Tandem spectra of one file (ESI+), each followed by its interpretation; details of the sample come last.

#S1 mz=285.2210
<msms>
<p mass="285.2189" y="60" assignment="C20H29O+ (precursor)"/>
<p mass="267.2104" y="27" assignment="C20H27+ (loss of H2O)"/>
<p mass="226.0836" y="19"/>
<p mass="211.1477" y="18" assignment="C16H19+ (loss of C4H10O)"/>
<p mass="211.1116" y="18"/>
<p mass="198.0896" y="20"/>
<p mass="169.1015" y="26" assignment="C13H13+"/>
<p mass="162.8788" y="64"/>
<p mass="157.0995" y="18"/>
<p mass="135.0454" y="19"/>
<p mass="131.0869" y="28"/>
<p mass="121.1002" y="100" assignment="C9H13+"/>
<p mass="105.0689" y="28" assignment="C8H9+"/>
<p mass="93.0714" y="53"/>
<p mass="83.0838" y="22"/>
<p mass="71.0853" y="52" assignment="C5H11+"/>
<p mass="67.0542" y="55" assignment="C5H7+"/>
<p mass="61.0837" y="24"/>
<p mass="58.0650" y="21"/>
<p mass="57.0696" y="79" assignment="C4H9+"/>
<p mass="57.0335" y="46" assignment="C3H5O+"/>
<p mass="43.0547" y="42" assignment="C3H7+"/>
</msms>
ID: Composition C20H29O+; not identified further. Estimated probability 1.00. Observed at 652 s.
Candidates, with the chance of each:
- Lynestrenol, C#CC1(O)CCC2C3CCC4=CCCCC4C3CCC21C as [M+H]+, p=0.09
- Oxendolone, CCC1CC2C3CCC4=CC(=O)CCC4C3CCC2(C)C1O as [M+H-H2O]+, p=0.03
- other, p=0.88

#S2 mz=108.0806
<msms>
<p mass="108.0800" y="100" assignment="C7H10N+ (precursor)"/>
<p mass="106.1308" y="1"/>
<p mass="92.0483" y="30" assignment="C6H6N+ (loss of CH4)"/>
<p mass="90.0468" y="6"/>
<p mass="80.0731" y="2"/>
<p mass="80.0522" y="14"/>
<p mass="78.0329" y="18" assignment="C5H4N+ (loss of C2H6)"/>
<p mass="67.0539" y="17" assignment="C5H7+ (loss of C2H3N)"/>
<p mass="66.0423" y="16"/>
<p mass="65.0388" y="14" assignment="C5H5+ (loss of C2H5N)"/>
<p mass="63.9269" y="6"/>
<p mass="53.0393" y="8" assignment="C4H5+ (loss of C3H5N)"/>
<p mass="42.0351" y="3"/>
<p mass="41.0384" y="13" assignment="C3H5+ (loss of C4H5N)"/>
</msms>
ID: Level 3: C7H9N | [M+H]+ | 2,6-Dimethylpyridine or isomer | Cc1cccc(C)n1. Observed at 576 s.

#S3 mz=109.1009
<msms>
<p mass="107.0854" y="8"/>
<p mass="93.0555" y="10"/>
<p mass="92.0491" y="37"/>
<p mass="91.0536" y="18"/>
<p mass="81.0695" y="54" assignment="C6H9+ (loss of C2H4)"/>
<p mass="80.0553" y="13"/>
<p mass="79.0546" y="16" assignment="C6H7+ (loss of C2H6)"/>
<p mass="77.0381" y="21"/>
<p mass="76.9976" y="6"/>
<p mass="67.0541" y="100" assignment="C5H7+ (loss of C3H6)"/>
<p mass="66.0446" y="5"/>
<p mass="65.0692" y="3"/>
<p mass="65.0385" y="64" assignment="C5H5+ (loss of C3H8)"/>
<p mass="64.9838" y="3"/>
<p mass="62.9996" y="10"/>
<p mass="55.0544" y="32" assignment="C4H7+ (loss of C4H6)"/>
<p mass="53.0391" y="29" assignment="C4H5+ (loss of C4H8)"/>
<p mass="46.9876" y="21"/>
<p mass="46.9747" y="25"/>
<p mass="43.0177" y="8"/>
</msms>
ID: Composition C8H13+; not identified further. Estimated probability 0.96. Observed at 547 s.

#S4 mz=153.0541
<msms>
<p mass="153.0532" y="12" assignment="C8H9O3+ (precursor)"/>
<p mass="135.0433" y="48" assignment="C8H7O2+ (loss of H2O)"/>
<p mass="125.0575" y="7"/>
<p mass="124.0502" y="17"/>
<p mass="111.0437" y="12" assignment="C6H7O2+ (loss of C2H2O)"/>
<p mass="109.0652" y="9" assignment="C7H9O+ (loss of CO2)"/>
<p mass="107.0842" y="14"/>
<p mass="107.0491" y="22" assignment="C7H7O+ (loss of CH2O2)"/>
<p mass="95.0481" y="14" assignment="C6H7O+ (loss of C2H2O2)"/>
<p mass="93.0688" y="13"/>
<p mass="93.0318" y="50"/>
<p mass="83.9308" y="15"/>
<p mass="79.0535" y="39" assignment="C6H7+ (loss of C2H2O3)"/>
<p mass="77.0384" y="8" assignment="C6H5+ (loss of C2H4O3)"/>
<p mass="68.0578" y="6"/>
<p mass="67.0538" y="7" assignment="C5H7+ (loss of C3H2O3)"/>
<p mass="65.0380" y="56" assignment="C5H5+ (loss of C3H4O3)"/>
<p mass="55.9343" y="7"/>
<p mass="55.0185" y="7" assignment="C3H3O+ (loss of C5H6O2)"/>
<p mass="43.0552" y="15"/>
<p mass="43.0183" y="100" assignment="C2H3O+"/>
<p mass="41.0391" y="9" assignment="C3H5+"/>
</msms>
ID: C8H9O3+; most likely C8H8O3 as [M+H]+. No structure assigned. Estimated probability 0.93. Observed at 523 s.
Candidates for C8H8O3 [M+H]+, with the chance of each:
- 2',3'-Dihydroxyacetophenone, CC(=O)c1cccc(O)c1O, p=0.22
- 3',4'-Dihydroxyacetophenone, CC(=O)c1ccc(O)c(O)c1, p=0.09
- other, p=0.69

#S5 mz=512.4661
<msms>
<p mass="512.4670" y="100" assignment="C31H62NO4+ (precursor)"/>
<p mass="454.3970" y="1"/>
<p mass="453.3925" y="5" assignment="C28H53O4+ (loss of C3H9N)"/>
<p mass="321.2007" y="1"/>
<p mass="289.2493" y="1"/>
<p mass="221.1947" y="1"/>
<p mass="195.1362" y="1"/>
<p mass="186.0795" y="1"/>
<p mass="185.0746" y="2"/>
<p mass="184.0731" y="7"/>
<p mass="149.0923" y="1"/>
<p mass="137.1303" y="1"/>
<p mass="124.9982" y="1"/>
<p mass="104.1059" y="2" assignment="C5H14NO+"/>
<p mass="97.1012" y="2" assignment="C7H13+"/>
<p mass="89.0587" y="2"/>
<p mass="85.0287" y="37" assignment="C4H5O2+"/>
<p mass="71.0861" y="1"/>
<p mass="60.0814" y="5" assignment="C3H10N+"/>
<p mass="58.0646" y="1"/>
<p mass="57.0700" y="1"/>
<p mass="46.0654" y="3" assignment="C2H8N+"/>
</msms>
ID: acylcarnitine; CAR 24:0; C31H61NO4; [M+H]+. Observed at 688 s.

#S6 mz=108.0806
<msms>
<p mass="108.0811" y="100" assignment="C7H10N+ (precursor)"/>
<p mass="93.0554" y="10"/>
<p mass="92.0471" y="7"/>
<p mass="80.0493" y="23" assignment="C5H6N+ (loss of C2H4)"/>
<p mass="79.0529" y="1"/>
<p mass="67.0545" y="36" assignment="C5H7+ (loss of C2H3N)"/>
<p mass="65.0379" y="13" assignment="C5H5+ (loss of C2H5N)"/>
<p mass="53.0390" y="1"/>
<p mass="42.0350" y="11"/>
<p mass="41.0381" y="4"/>
</msms>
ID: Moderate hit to 2,6-Dimethylpyridine, Cc1cccc(C)n1; C7H9N as [M+H]+. The formula is firmer than the structure. Observed at 662 s.

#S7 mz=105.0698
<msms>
<p mass="105.0692" y="6" assignment="C8H9+ (precursor)"/>
<p mass="103.0525" y="10"/>
<p mass="79.0533" y="12" assignment="C6H7+ (loss of C2H2)"/>
<p mass="77.0386" y="100" assignment="C6H5+ (loss of C2H4)"/>
<p mass="65.0379" y="4"/>
<p mass="51.0230" y="27" assignment="C4H3+ (loss of C4H6)"/>
<p mass="46.9871" y="2"/>
</msms>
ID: Composition C8H9+; not identified further. Estimated probability 1.00. Observed at 607 s.

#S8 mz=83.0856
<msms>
<p mass="55.0543" y="100" assignment="C4H7+ (loss of C2H4)"/>
<p mass="54.9471" y="32"/>
<p mass="54.0246" y="4"/>
<p mass="53.9376" y="14"/>
<p mass="43.0548" y="35" assignment="C3H7+ (loss of C3H4)"/>
<p mass="42.0340" y="23"/>
<p mass="41.0389" y="52" assignment="C3H5+ (loss of C3H6)"/>
</msms>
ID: Composition C6H11+; not identified further. Estimated probability 0.94. Observed at 603 s.

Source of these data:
Organism: Homo sapiens
Instrument: 6545 Q-TOF LC/MS
Sample metadata: dose: 5 uL injection; method: reversed-phase LC
Study: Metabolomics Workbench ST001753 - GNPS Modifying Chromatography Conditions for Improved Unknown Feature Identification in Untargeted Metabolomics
Keywords: GNPS
Accession: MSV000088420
